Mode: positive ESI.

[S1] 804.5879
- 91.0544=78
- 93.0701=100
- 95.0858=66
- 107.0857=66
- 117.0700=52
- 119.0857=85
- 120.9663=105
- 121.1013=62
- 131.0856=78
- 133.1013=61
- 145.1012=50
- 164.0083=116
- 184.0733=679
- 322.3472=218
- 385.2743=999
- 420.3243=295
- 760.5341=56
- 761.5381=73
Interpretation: Ion formula C47H83NO7P+; adduct and structure open. Class: Glycerophospholipids. RT = 59.6 min.
Peak formulas, by exact mass: m/z 91.0544 C7H7+; m/z 93.0701 C7H9+; m/z 95.0858 C7H11+; m/z 107.0857 C8H11+; m/z 117.0700 C9H9+; m/z 119.0857 C9H11+; m/z 121.1013 C9H13+; m/z 131.0856 C10H11+; m/z 133.1013 C10H13+; m/z 145.1012 C11H13+; m/z 184.0733 C5H15NO4P+; m/z 322.3472 C22H44N+; m/z 385.2743 C25H37O3+

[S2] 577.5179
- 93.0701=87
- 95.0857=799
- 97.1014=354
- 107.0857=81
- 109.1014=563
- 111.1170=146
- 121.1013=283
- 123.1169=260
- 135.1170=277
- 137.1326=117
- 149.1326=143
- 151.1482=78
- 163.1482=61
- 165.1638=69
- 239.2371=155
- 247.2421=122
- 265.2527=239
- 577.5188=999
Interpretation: Ion formula C37H69O4+; adduct and structure open. Class: Glycerolipids. RT = 60.0 min.
Peak formulas, by exact mass: m/z 93.0701 C7H9+; m/z 95.0857 C7H11+; m/z 97.1014 C7H13+; m/z 107.0857 C8H11+; m/z 109.1014 C8H13+; m/z 111.1170 C8H15+; m/z 121.1013 C9H13+; m/z 123.1169 C9H15+; m/z 135.1170 C10H15+; m/z 137.1326 C10H17+; m/z 149.1326 C11H17+; m/z 151.1482 C11H19+; m/z 163.1482 C12H19+; m/z 165.1638 C12H21+; m/z 239.2371 C16H31O+; m/z 247.2421 C18H31+; m/z 265.2527 C18H33O+; m/z 577.5188 C37H69O4+ (precursor)

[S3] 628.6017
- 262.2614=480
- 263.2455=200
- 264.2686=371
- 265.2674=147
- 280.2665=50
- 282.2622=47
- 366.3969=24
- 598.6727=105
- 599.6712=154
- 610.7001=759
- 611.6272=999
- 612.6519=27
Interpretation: Level 3: Cer 18:1;O2/24:2 | C42H79NO3 | [M+H-H2O]+. Double-bond positions are not determined. RT = 61.1 min.
Peak formulas, by exact mass: m/z 264.2686 C18H34N+

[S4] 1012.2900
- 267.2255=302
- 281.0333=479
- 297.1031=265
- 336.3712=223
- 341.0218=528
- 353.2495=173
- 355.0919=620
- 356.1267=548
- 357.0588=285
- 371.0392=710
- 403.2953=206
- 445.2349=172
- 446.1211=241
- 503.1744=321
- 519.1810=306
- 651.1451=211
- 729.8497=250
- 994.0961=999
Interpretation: No confident match or formula. RT = 60.5 min

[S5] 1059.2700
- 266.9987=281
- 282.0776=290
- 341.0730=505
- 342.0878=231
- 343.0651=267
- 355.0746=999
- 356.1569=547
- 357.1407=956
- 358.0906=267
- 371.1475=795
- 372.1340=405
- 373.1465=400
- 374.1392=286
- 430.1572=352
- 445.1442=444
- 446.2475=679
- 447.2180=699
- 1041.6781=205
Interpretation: Unknown. RT = 62.4 min

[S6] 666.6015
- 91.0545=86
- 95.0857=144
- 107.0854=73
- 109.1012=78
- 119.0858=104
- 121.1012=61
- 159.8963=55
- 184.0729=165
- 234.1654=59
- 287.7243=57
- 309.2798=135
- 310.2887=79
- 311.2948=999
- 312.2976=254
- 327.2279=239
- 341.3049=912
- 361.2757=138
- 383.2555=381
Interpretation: Ion C41H80NO5+, likely [M+NH4]+ of C41H76O5; structure open. Class: Glycerolipids. RT = 60.4 min.
Peak formulas, by exact mass: m/z 91.0545 C7H7+; m/z 95.0857 C7H11+; m/z 107.0854 C8H11+; m/z 109.1012 C8H13+; m/z 119.0858 C9H11+; m/z 121.1012 C9H13+; m/z 184.0729 C9H12O4+•; m/z 309.2798 C20H37O2+; m/z 311.2948 C20H39O2+; m/z 341.3049 C21H41O3+; m/z 361.2757 C23H37O3+

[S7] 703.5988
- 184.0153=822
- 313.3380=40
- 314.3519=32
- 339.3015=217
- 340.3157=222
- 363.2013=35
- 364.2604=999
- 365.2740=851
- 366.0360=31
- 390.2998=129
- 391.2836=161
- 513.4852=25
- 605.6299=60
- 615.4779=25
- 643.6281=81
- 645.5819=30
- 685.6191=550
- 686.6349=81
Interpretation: No confident match or formula. RT = 60.6 min

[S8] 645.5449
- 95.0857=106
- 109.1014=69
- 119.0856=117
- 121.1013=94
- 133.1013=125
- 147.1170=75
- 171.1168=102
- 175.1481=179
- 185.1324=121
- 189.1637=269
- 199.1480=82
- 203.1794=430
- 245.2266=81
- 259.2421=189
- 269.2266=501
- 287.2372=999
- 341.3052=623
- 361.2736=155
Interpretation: Ion C41H73O5+, likely [M+H]+ of C41H72O5; structure open. Class: Glycerolipids. RT = 60.5 min.
Peak formulas, by exact mass: m/z 95.0857 C7H11+; m/z 109.1014 C8H13+; m/z 119.0856 C9H11+; m/z 121.1013 C9H13+; m/z 133.1013 C10H13+; m/z 147.1170 C11H15+; m/z 171.1168 C13H15+; m/z 175.1481 C13H19+; m/z 185.1324 C14H17+; m/z 189.1637 C14H21+; m/z 199.1480 C15H19+; m/z 203.1794 C15H23+; m/z 245.2266 C18H29+; m/z 259.2421 C19H31+; m/z 269.2266 C20H29+; m/z 287.2372 C20H31O+; m/z 341.3052 C21H41O3+; m/z 361.2736 C23H37O3+

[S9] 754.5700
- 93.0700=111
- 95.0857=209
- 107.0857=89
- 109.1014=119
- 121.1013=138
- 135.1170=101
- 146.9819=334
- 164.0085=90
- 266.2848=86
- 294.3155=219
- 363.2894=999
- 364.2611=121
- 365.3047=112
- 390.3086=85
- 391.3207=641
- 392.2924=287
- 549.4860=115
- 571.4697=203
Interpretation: Ion formula C43H81NO7P+; adduct and structure open. Class: Glycerophospholipids. RT = 59.8 min.
Peak formulas, by exact mass: m/z 93.0700 C7H9+; m/z 95.0857 C7H11+; m/z 107.0857 C8H11+; m/z 109.1014 C8H13+; m/z 121.1013 C9H13+; m/z 135.1170 C10H15+; m/z 266.2848 C18H36N+; m/z 294.3155 C20H40N+; m/z 363.2894 C23H39O3+; m/z 364.2611 C18H39NO4P+; m/z 365.3047 C23H41O3+; m/z 391.3207 C25H43O3+; m/z 392.2924 C20H43NO4P+; m/z 549.4860 C35H65O4+; m/z 571.4697 C37H63O4+

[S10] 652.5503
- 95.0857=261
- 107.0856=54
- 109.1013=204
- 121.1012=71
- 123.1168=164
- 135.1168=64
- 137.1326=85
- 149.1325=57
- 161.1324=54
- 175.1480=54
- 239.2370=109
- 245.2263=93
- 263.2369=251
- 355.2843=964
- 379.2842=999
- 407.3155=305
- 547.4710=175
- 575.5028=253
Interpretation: Best ion formula, uncertain: C39H74NO6+. RT = 60.2 min.
Peak formulas, by exact mass: m/z 95.0857 C7H11+; m/z 107.0856 C8H11+; m/z 109.1013 C8H13+; m/z 121.1012 C9H13+; m/z 123.1168 C9H15+; m/z 135.1168 C10H15+; m/z 137.1326 C10H17+; m/z 149.1325 C11H17+; m/z 161.1324 C12H17+; m/z 175.1480 C13H19+; m/z 239.2370 C16H31O+; m/z 245.2263 C18H29+; m/z 263.2369 C18H31O+; m/z 355.2843 C21H39O4+; m/z 379.2842 C23H39O4+; m/z 407.3155 C25H43O4+; m/z 547.4710 C35H63O4+; m/z 575.5028 C37H67O4+

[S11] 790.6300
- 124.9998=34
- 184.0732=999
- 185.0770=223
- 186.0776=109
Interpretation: Ion formula C44H89NO8P+; adduct and structure open. Class: Glycerophospholipids. RT = 61.8 min.
Peak formulas, by exact mass: m/z 184.0732 C5H15NO4P+

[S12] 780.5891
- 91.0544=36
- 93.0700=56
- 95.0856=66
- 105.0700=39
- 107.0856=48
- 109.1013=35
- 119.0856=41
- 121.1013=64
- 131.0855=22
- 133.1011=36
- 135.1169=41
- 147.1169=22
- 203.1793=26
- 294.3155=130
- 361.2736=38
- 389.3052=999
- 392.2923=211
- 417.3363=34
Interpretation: Ion formula C45H83NO7P+; adduct and structure open. Class: Glycerophospholipids. RT = 60.2 min.
Peak formulas, by exact mass: m/z 93.0700 C7H9+; m/z 95.0856 C7H11+; m/z 107.0856 C8H11+; m/z 119.0856 C9H11+; m/z 121.1013 C9H13+; m/z 135.1169 C10H15+; m/z 294.3155 C20H40N+; m/z 389.3052 C25H41O3+; m/z 392.2923 C20H43NO4P+

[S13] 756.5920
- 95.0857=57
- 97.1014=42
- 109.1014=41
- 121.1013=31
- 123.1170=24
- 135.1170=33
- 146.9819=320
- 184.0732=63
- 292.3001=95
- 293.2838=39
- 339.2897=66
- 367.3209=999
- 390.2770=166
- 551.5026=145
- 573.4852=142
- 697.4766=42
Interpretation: Ion formula C43H83NO7P+; adduct and structure open. Class: Glycerophospholipids. RT = 60.2 min.
Peak formulas, by exact mass: m/z 95.0857 C7H11+; m/z 97.1014 C7H13+; m/z 109.1014 C8H13+; m/z 184.0732 C5H15NO4P+; m/z 292.3001 C20H38N+; m/z 339.2897 C21H39O3+; m/z 367.3209 C23H43O3+; m/z 390.2770 C20H41NO4P+; m/z 551.5026 C35H67O4+; m/z 573.4852 C37H65O4+

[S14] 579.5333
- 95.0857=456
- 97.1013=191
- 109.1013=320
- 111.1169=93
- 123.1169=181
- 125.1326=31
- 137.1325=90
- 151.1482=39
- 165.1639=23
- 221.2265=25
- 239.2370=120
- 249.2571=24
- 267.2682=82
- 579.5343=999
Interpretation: Ion formula C37H71O4+; adduct and structure open. Class: Glycerolipids. RT = 62.4 min.
Peak formulas, by exact mass: m/z 95.0857 C7H11+; m/z 97.1013 C7H13+; m/z 109.1013 C8H13+; m/z 111.1169 C8H15+; m/z 123.1169 C9H15+; m/z 125.1326 C9H17+; m/z 137.1325 C10H17+; m/z 151.1482 C11H19+; m/z 165.1639 C12H21+; m/z 221.2265 C16H29+; m/z 239.2370 C16H31O+; m/z 249.2571 C18H33+; m/z 267.2682 C18H35O+; m/z 579.5343 C37H71O4+ (precursor)

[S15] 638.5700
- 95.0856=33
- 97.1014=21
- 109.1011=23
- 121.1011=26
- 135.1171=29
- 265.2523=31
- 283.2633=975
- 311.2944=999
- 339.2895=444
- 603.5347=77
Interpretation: Level 3: DG 18:1_18:1 | C39H72O5 | [M+NH4]+. Double-bond positions are not determined. RT = 60.4 min.
Peak formulas, by exact mass: m/z 283.2633 C18H35O2+; m/z 311.2944 C20H39O2+; m/z 339.2895 C21H39O3+; m/z 603.5347 C39H71O4+

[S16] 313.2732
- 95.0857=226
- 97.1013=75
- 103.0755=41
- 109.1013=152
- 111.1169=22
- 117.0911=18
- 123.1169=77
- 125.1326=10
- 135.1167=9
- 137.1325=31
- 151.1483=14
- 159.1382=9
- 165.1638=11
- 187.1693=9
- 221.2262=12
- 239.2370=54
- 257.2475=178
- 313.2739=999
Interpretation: Ion formula C19H37O3+; adduct and structure open. Class: Glycerolipids. RT = 59.7 min.
Peak formulas, by exact mass: m/z 95.0857 C7H11+; m/z 97.1013 C7H13+; m/z 103.0755 C5H11O2+; m/z 109.1013 C8H13+; m/z 111.1169 C8H15+; m/z 117.0911 C6H13O2+; m/z 123.1169 C9H15+; m/z 125.1326 C9H17+; m/z 135.1167 C10H15+; m/z 137.1325 C10H17+; m/z 151.1483 C11H19+; m/z 165.1638 C12H21+; m/z 221.2262 C16H29+; m/z 239.2370 C16H31O+; m/z 257.2475 C16H33O2+; m/z 313.2739 C19H37O3+ (precursor)

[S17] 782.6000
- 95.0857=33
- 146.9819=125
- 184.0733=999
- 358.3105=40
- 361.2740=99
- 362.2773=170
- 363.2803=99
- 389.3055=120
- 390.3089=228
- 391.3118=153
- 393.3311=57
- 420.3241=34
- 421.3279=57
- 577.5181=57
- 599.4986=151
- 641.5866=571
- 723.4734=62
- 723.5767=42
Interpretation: Ion formula C45H85NO7P+; adduct and structure open. Class: Glycerophospholipids. RT = 60.6 min.
Peak formulas, by exact mass: m/z 184.0733 C5H15NO4P+; m/z 361.2740 C23H37O3+; m/z 389.3055 C25H41O3+; m/z 577.5181 C37H69O4+; m/z 641.5866 C43H77O3+

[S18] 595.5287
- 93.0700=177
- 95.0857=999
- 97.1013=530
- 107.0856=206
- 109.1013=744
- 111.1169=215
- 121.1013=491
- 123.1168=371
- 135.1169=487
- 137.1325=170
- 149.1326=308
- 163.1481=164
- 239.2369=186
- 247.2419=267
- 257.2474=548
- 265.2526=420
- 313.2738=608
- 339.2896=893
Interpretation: Ion C37H71O5+, likely [M+H]+ of C37H70O5; structure open. Class: Glycerolipids. RT = 60.3 min.
Peak formulas, by exact mass: m/z 93.0700 C7H9+; m/z 95.0857 C7H11+; m/z 97.1013 C7H13+; m/z 107.0856 C8H11+; m/z 109.1013 C8H13+; m/z 111.1169 C8H15+; m/z 121.1013 C9H13+; m/z 123.1168 C9H15+; m/z 135.1169 C10H15+; m/z 137.1325 C10H17+; m/z 149.1326 C11H17+; m/z 163.1481 C12H19+; m/z 239.2369 C16H31O+; m/z 247.2419 C18H31+; m/z 257.2474 C16H33O2+; m/z 265.2526 C18H33O+; m/z 313.2738 C19H37O3+; m/z 339.2896 C21H39O3+

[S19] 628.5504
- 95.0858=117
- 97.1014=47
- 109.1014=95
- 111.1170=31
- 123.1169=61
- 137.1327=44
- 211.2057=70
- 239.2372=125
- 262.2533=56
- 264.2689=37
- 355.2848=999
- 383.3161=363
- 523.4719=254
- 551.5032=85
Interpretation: Ion C37H74NO6+, likely [M+NH4]+ of C37H70O6; structure open. Class: Glycerolipids. RT = 61.8 min.
Peak formulas, by exact mass: m/z 95.0858 C7H11+; m/z 97.1014 C7H13+; m/z 109.1014 C8H13+; m/z 123.1169 C9H15+; m/z 137.1327 C10H17+; m/z 211.2057 C14H27O+; m/z 239.2372 C16H31O+; m/z 262.2533 C18H32N+; m/z 355.2848 C21H39O4+; m/z 383.3161 C23H43O4+; m/z 523.4719 C33H63O4+; m/z 551.5032 C35H67O4+

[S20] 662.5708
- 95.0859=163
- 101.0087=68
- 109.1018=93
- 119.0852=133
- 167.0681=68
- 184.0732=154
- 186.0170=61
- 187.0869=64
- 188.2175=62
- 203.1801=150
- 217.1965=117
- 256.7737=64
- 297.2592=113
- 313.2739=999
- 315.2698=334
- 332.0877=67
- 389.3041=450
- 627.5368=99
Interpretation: Fragments are those of a diacylglycerol. Mass fits DG 16:0_22:4, C41H72O5, as [M+NH4]+. RT = 59.8 min.
Peak formulas, by exact mass: m/z 95.0859 C7H11+; m/z 109.1018 C8H13+; m/z 119.0852 C9H11+; m/z 203.1801 C15H23+; m/z 297.2592 C22H33+; m/z 313.2739 C19H37O3+; m/z 315.2698 C22H35O+; m/z 389.3041 C25H41O3+; m/z 627.5368 C41H71O4+

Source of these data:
Organism: Mus musculus
Mass spectrometer: LTQ Orbitrap Velos
Material: lung
Time: 1 days
Method: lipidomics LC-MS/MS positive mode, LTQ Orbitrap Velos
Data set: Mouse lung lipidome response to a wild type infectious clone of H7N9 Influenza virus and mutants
